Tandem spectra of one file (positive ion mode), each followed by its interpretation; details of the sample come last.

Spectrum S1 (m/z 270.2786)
strong (>30%): 270.278 [C17H36NO+ (precursor)]
weak (<5%): 144.138 [C8H18NO+] 158.154 [C9H20NO+] 172.168 [C10H22NO+] 251.050
Best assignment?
C17H36NO+; most likely C17H35NO as [M+H]+. No structure assigned. Estimated probability 0.92. Elutes at 11.0 min.
Ranked candidates for C17H35NO [M+H]+: N-dodecylpentanamide, CCCCCCCCCCCCNC(=O)CCCC, p=14%; none of these, p=86%

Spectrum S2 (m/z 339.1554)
strong (>30%): 339.155 [C16H23N2O6+ (precursor)]
medium (5-30%): 265.119 279.133 [C14H19N2O4+] 293.148 [C15H21N2O4+] 294.131 307.128 [C15H19N2O5+] 321.107 321.143 [C16H21N2O5+] 322.127 [C16H20NO6+]
weak (<5%): 276.122 [C15H18NO4+]
Identity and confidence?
Ion formula C16H23N2O6+; adduct and structure open. Another ion of the same compound would help confirm this. Estimated probability 0.94. Elutes at 3.3 min.

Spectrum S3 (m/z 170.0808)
strong (>30%): 111.044 [C6H7O2+] 128.070 [C6H10NO2+] 170.081 [C8H12NO3+ (precursor)]
medium (5-30%): 83.049 [C5H7O+] 98.059 [C5H8NO+] 110.059 [C6H8NO+] 124.075 [C7H10NO+] 128.950 146.960 152.070 [C8H10NO2+]
Identity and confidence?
Ion formula C8H12NO3+; adduct and structure open. Estimated probability 1.00. Elutes at 1.5 min.

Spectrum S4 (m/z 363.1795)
strong (>30%): 303.122 [C17H19O5+] 317.173 [C19H25O4+] 345.169 [C20H25O5+] 363.180 [C20H27O6+ (precursor)]
medium (5-30%): 257.117 [C16H17O3+] 257.153 [C17H21O2+] 285.147 [C18H21O3+] 299.163 [C19H23O3+] 303.158 [C18H23O4+] 331.117
Best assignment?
C20H27O6+; most likely C20H26O6 as [M+H]+. No structure assigned. Estimated probability 0.92. Elutes at 6.5 min.

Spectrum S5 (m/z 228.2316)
strong (>30%): 228.231 [C14H30NO+ (precursor)]
weak (<5%): 88.075 [C4H10NO+] 102.091 [C5H12NO+]
What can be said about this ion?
Tetradecanamide, CCCCCCCCCCCCCC(N)=O or a close isomer (C14H29NO, [M+H]+). Likely class: Fatty Acyls. Estimated probability 0.91. Elutes at 10.0 min.
Ranked candidates for C14H29NO [M+H]+: Tetradecanamide, CCCCCCCCCCCCCC(N)=O, p=91%; none of these, p=9%

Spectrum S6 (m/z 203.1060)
strong (>30%): 161.096 [C11H13O+] 203.106 [C13H15O2+ (precursor)]
medium (5-30%): 175.111 [C12H15O+] 185.132
weak (<5%): 157.101 161.131 162.099 170.109
What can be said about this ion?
Ion formula C13H15O2+; adduct and structure open. Estimated probability 1.00. Elutes at 9.5 min.

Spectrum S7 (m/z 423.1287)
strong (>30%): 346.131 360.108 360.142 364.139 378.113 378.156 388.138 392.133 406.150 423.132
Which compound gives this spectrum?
No confident match or formula. Elutes at 3.1 min.

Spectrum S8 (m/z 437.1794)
strong (>30%): 437.179 [C22H29O9+ (precursor)]
medium (5-30%): 285.111 [C17H17O4+] 299.126 [C18H19O4+] 313.143 [C19H21O4+] 317.137 [C18H21O5+] 327.121 [C19H19O5+] 345.132 [C19H21O6+] 359.148 [C20H23O6+] 377.158 [C20H25O7+] 405.149
Best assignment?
C22H29O9+; most likely C22H28O9 as [M+H]+. No structure assigned. Estimated probability 0.90. Elutes at 7.2 min.

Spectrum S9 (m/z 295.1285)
strong (>30%): 295.129 [C14H19N2O5+ (precursor)]
medium (5-30%): 277.118 [C14H17N2O4+]
weak (<5%): 233.128 [C13H17N2O2+] 249.087 249.124 251.103 267.097 [C12H15N2O5+] 267.135 277.082 278.100 [C14H16NO5+]
Which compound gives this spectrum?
Ion formula C14H19N2O5+; adduct and structure open. Estimated probability 0.95. Elutes at 1.5 min.

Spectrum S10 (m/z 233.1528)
strong (>30%): 233.153 [C15H21O2+ (precursor)]
weak (<5%): 149.096 [C10H13O+] 173.096 [C12H13O+] 177.091 [C11H13O2+] 187.148 [C14H19+] 191.107 [C12H15O2+] 191.142 [C13H19O+] 205.064 205.158 [C14H21O+] 215.143 [C15H19O+]
Best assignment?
Ion formula C15H21O2+; adduct and structure open. Estimated probability 1.00. Elutes at 9.4 min.

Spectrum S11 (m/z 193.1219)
strong (>30%): 193.121 [C12H17O2+ (precursor)]
medium (5-30%): 137.059 [C8H9O2+]
weak (<5%): 105.070 [C8H9+] 133.064 [C9H9O+] 133.101 [C10H13+] 147.116 [C11H15+] 151.111 [C10H15O+] 165.068 175.112 [C12H15O+] 178.076
Annotation?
Ion formula C12H17O2+; adduct and structure open. Estimated probability 1.00. Elutes at 9.5 min.

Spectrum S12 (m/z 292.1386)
strong (>30%): 116.070 [C5H10NO2+] 130.086 [C6H12NO2+] 260.111 [C11H18NO6+] 274.128 [C12H20NO6+]
medium (5-30%): 74.059 [C3H8NO+] 224.090 [C11H14NO4+] 242.101 [C11H16NO5+] 256.116 274.107 275.100
Identity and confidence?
Ion formula C12H22NO7+; adduct and structure open. Estimated probability 0.99. Elutes at 0.9 min.

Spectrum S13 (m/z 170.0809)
strong (>30%): 128.070 [C6H10NO2+] 170.082 [C8H12NO3+ (precursor)]
medium (5-30%): 83.049 [C5H7O+] 110.060 [C6H8NO+] 111.044 [C6H7O2+] 128.950 146.960 152.070 [C8H10NO2+]
weak (<5%): 84.044 [C4H6NO+] 138.055 [C7H8NO2+]
Identity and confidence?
Ion formula C8H12NO3+; adduct and structure open. Estimated probability 1.00. Elutes at 1.0 min.

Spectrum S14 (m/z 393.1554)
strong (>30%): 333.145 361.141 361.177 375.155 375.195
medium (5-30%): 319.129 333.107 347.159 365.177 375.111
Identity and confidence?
No annotation. Elutes at 3.7 min.

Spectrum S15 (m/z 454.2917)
strong (>30%): 313.273 [C19H37O3+]
medium (5-30%): 62.060 [C2H8NO+]
weak (<5%): 149.073 239.236 282.278 [C18H36NO+] 328.935 380.193 380.234 418.191 442.426
What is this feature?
Fragments are those of a lysophosphatidylethanolamine. Mass fits LPE 16:0, C21H44NO7P, as [M+H]+. The spectrum gives chain length, not branching or attachment site. Elutes at 9.3 min.

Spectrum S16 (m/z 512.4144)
strong (>30%): 89.059 [C4H9O2+] 133.085 [C6H13O3+]
medium (5-30%): 57.069 [C4H9+] 71.085 [C5H11+] 85.101 [C6H13+] 107.070 [C4H11O3+] 117.090 [C6H13O2+] 177.111 [C8H17O4+] 327.200 [C14H31O8+]
weak (<5%): 73.065 [C4H9O+]
Annotation?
Level 3: related to the [M+NH4]+ ion of Polidocanol, CCCCCCCCCCCCOCCOCCOCCOCCOCCOCCOCCOCCOCCO, with -C4H8O2 (-88.0524 Da). 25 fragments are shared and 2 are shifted. Ion C26H58NO8+, neutral C26H54O8. The formula is firmer than the structure. Elutes at 10.2 min.

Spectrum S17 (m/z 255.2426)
strong (>30%): 130.159 [C8H20N+] 255.242 [C15H31N2O+ (precursor)]
medium (5-30%): 156.138 [C9H18NO+]
weak (<5%): 57.070 100.075 118.086 195.116 227.142 237.127
Identity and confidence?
C15H31N2O+; most likely C15H30N2O as [M+H]+. No structure assigned. Likely class: Organic carbonic acids and derivatives. Estimated probability 0.99. Elutes at 9.4 min.
Ranked candidates for C15H30N2O [M+H]+: 1,1-dibutyl-3-cyclohexylurea, CCCCN(CCCC)C(=O)NC1CCCCC1, p=32%; 3-cyclohexyl-1,1-bis(2-methylpropyl)urea, CC(C)CN(CC(C)C)C(=O)NC1CCCCC1, p=17%; none of these, p=51%

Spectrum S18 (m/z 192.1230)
strong (>30%): 118.086 [C5H12NO2+] 160.096 [C7H14NO3+] 192.123 [C8H18NO4+ (precursor)]
medium (5-30%): 74.060 [C3H8NO+] 98.060 [C5H8NO+] 102.054 [C4H8NO2+] 142.086 [C7H12NO2+]
weak (<5%): 86.060 100.075 174.112
Best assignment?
Ion formula C8H18NO4+; adduct and structure open. Estimated probability 1.00. Elutes at 0.8 min.

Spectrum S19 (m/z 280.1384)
strong (>30%): 230.101 [C10H16NO5+] 248.112 [C10H18NO6+]
medium (5-30%): 126.055 [C6H8NO2+] 128.070 [C6H10NO2+] 146.081 [C6H12NO3+] 152.070 [C8H10NO2+] 168.065 [C8H10NO3+] 212.090 [C10H14NO4+] 262.106 262.125
What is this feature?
C11H22NO7+; most likely C11H21NO7 as [M+H]+. No structure assigned. Estimated probability 0.91. Elutes at 0.9 min.

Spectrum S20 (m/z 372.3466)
strong (>30%): 69.069 [C5H9+] 83.085 [C6H11+] 95.085 [C7H11+] 97.101 [C7H13+] 109.101 [C8H13+] 111.116 [C8H15+] 301.287 [C22H37+] 319.299 [C22H39O+]
medium (5-30%): 81.070 [C6H9+] 309.314 [C21H41O+]
Annotation?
Ion formula C22H46NO3+; adduct and structure open. Estimated probability 1.00. Elutes at 9.7 min.

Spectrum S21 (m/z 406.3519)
strong (>30%): 87.044 [C4H7O2+]
medium (5-30%): 71.085 [C5H11+] 85.101 [C6H13+] 406.349 [C22H48NO5+ (precursor)]
weak (<5%): 57.070 149.991 167.084 168.089 300.861 326.745
Best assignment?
C22H48NO5+; most likely C22H44O5 as [M+NH4]+. No structure assigned. Estimated probability 0.96. Elutes at 11.0 min.
Ranked candidates for C22H44O5 [M+NH4]+: CCCCCCCCCCCCCCOCCOCCOCCOC(C)=O (in silico), p=23%; none of these, p=77%

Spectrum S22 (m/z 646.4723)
strong (>30%): 89.059 [C4H9O2+] 133.086 [C6H13O3+]
medium (5-30%): 71.085 [C5H11+] 73.064 [C4H9O+] 85.101 [C6H13+] 87.044 [C4H7O2+] 107.070 [C4H11O3+] 117.091 [C6H13O2+] 127.148 [C9H19+] 177.112 [C8H17O4+]
Identity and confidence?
C31H68NO12+; most likely C31H64O12 as [M+NH4]+. No structure assigned. Likely class: Organooxygen compounds. Estimated probability 0.99. Elutes at 9.0 min.
Ranked candidates for C31H64O12 [M+NH4]+: CCCCCCCCCOCCOCCOCCOCCOCCOCCOCCOCCOCCOCCOCCO, p=45%; none of these, p=55%

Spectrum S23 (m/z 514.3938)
strong (>30%): 89.059 [C4H9O2+] 133.085 [C6H13O3+]
medium (5-30%): 71.085 [C5H11+] 85.101 [C6H13+] 87.043 [C4H7O2+] 107.069 [C4H11O3+] 117.090 [C6H13O2+] 177.111 [C8H17O4+] 215.199 [C13H27O2+] 504.001
Identity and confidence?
C25H56NO9+; most likely C25H52O9 as [M+NH4]+. No structure assigned. Likely class: Organooxygen compounds. Estimated probability 0.92. Elutes at 9.0 min.
Ranked candidates for C25H52O9 [M+NH4]+: CCCCCCCCCOCCOCCOCCOCCOCCOCCOCCOCCO, p=46%; CC(C)CCCCCCOCCOCCOCCOCCOCCOCCOCCOCCO (in silico), p=3%; none of these, p=51%

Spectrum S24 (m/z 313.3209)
strong (>30%): 142.159 [C9H20N+] 172.169 [C10H22NO+] 313.320 [C19H41N2O+ (precursor)]
weak (<5%): 130.159 184.169 239.104 253.122 253.158 267.174 295.168
Which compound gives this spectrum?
C19H41N2O+; most likely C19H40N2O as [M+H]+. No structure assigned. Likely class: Carboxylic acids and derivatives. Estimated probability 0.98. Elutes at 8.2 min.
Ranked candidates for C19H40N2O [M+H]+: CCCCCCCCNCCC(=O)NCCCCCCCC (in silico), p=10%; none of these, p=90%

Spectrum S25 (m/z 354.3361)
strong (>30%): 69.069 [C5H9+] 83.085 [C6H11+] 95.085 [C7H11+] 97.101 [C7H13+] 111.116 [C8H15+] 301.288 [C22H37+] 309.314 [C21H41O+] 319.298 [C22H39O+]
medium (5-30%): 81.069 [C6H9+] 109.101 [C8H13+]
Best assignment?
Ion formula C22H44NO2+; adduct and structure open. Estimated probability 0.96. Elutes at 9.7 min.

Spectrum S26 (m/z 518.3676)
strong (>30%): 159.064 [C7H11O4+] 381.298 [C23H41O4+]
medium (5-30%): 265.251 [C18H33O+]
weak (<5%): 95.085 117.054 135.117 247.242 347.124
What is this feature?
C27H52NO8+; most likely C27H48O8 as [M+NH4]+. No structure assigned. Estimated probability 1.00. Elutes at 11.0 min.
Ranked candidates for C27H48O8 [M+NH4]+: 2,3-diacetyloxypropyl 12-acetyloxyoctadecanoate, CCCCCCC(CCCCCCCCCCC(=O)OCC(COC(C)=O)OC(C)=O)OC(C)=O, p=45%; 1,3-diacetyloxypropan-2-yl 12-acetyloxyoctadecanoate, CCCCCCC(CCCCCCCCCCC(=O)OC(COC(C)=O)COC(C)=O)OC(C)=O, p=7%; CCCCCCCC(CCCCCCCCCC(=O)OCC(COC(C)=O)OC(C)=O)OC(C)=O, p=6%; 2,3-diacetyloxypropyl 9-acetyloxyoctadecanoate, CCCCCCCCCC(CCCCCCCC(=O)OCC(COC(C)=O)OC(C)=O)OC(C)=O, p=4%; 1,3-diacetyloxypropan-2-yl 10-acetyloxyoctadecanoate, CCCCCCCCC(CCCCCCCCC(=O)OC(COC(C)=O)COC(C)=O)OC(C)=O, p=3%; none of these, p=35%

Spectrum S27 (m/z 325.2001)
strong (>30%): 209.117 [C12H17O3+] 237.112 [C13H17O4+]
medium (5-30%): 238.115 269.138 [C14H21O5+]
weak (<5%): 115.039 181.049 210.120 251.127 265.179 293.174
Which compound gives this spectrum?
C18H29O5+; most likely C18H28O5 as [M+H]+. No structure assigned. Estimated probability 0.82. Elutes at 9.2 min.

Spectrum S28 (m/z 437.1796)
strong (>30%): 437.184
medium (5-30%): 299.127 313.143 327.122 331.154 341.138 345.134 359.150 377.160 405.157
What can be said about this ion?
Unassigned. Elutes at 6.4 min.

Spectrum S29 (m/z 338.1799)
strong (>30%): 288.144 [C13H22NO6+] 306.154 [C13H24NO7+]
medium (5-30%): 130.085 [C6H12NO2+] 144.101 [C7H14NO2+] 160.096 [C7H14NO3+] 174.112 [C8H16NO3+] 204.122 [C9H18NO4+] 320.076 320.116 320.166
Best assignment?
C14H28NO8+; most likely C14H27NO8 as [M+H]+. No structure assigned. Estimated probability 0.96. Elutes at 0.9 min.

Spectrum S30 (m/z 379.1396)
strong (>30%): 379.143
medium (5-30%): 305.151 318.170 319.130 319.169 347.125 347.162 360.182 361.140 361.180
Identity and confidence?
Unknown. Elutes at 4.1 min.

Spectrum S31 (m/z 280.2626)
strong (>30%): 245.225 [C18H29+] 263.236 [C18H31O+] 280.262 [C18H34NO+ (precursor)]
medium (5-30%): 95.085 [C7H11+] 109.101 [C8H13+] 123.116 [C9H15+] 149.132 [C11H17+] 151.148 [C11H19+] 165.163 [C12H21+] 221.226 [C16H29+]
Identity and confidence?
Ion formula C18H34NO+; adduct and structure open. Estimated probability 1.00. Elutes at 10.3 min.

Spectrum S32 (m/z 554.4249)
strong (>30%): 87.044 [C4H7O2+] 255.231 [C16H31O2+]
medium (5-30%): 71.085 [C5H11+] 85.101 [C6H13+] 89.059 [C4H9O2+] 133.085 [C6H13O3+]
weak (<5%): 57.070 131.070 177.112 255.193
Which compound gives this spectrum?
C28H60NO9+; most likely C28H56O9 as [M+NH4]+. No structure assigned. Likely class: Carboxylic acids and derivatives. Estimated probability 0.93. Elutes at 10.5 min.
Ranked candidates for C28H56O9 [M+NH4]+: CCCCCCCCCCCCOCCOCCOCCOCCOCCOCCOCCOC(C)=O, p=51%; none of these, p=49%

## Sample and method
Source given for the study: environmental samples
MS platform: Q Exactive
Study design: Deep (>500 m) Pacific Ocean seawater samples from several sites were analysed for refractory dissolved organic matter by untargeted mass spectrometry. The design is descriptive across sampling sites, with blanks and standards as controls.
Setting: California Current Ecosystem, deep water (>500 m)
Material: deep seawater dissolved organic matter
Data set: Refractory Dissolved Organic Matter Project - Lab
Keywords: dissolved organic matter
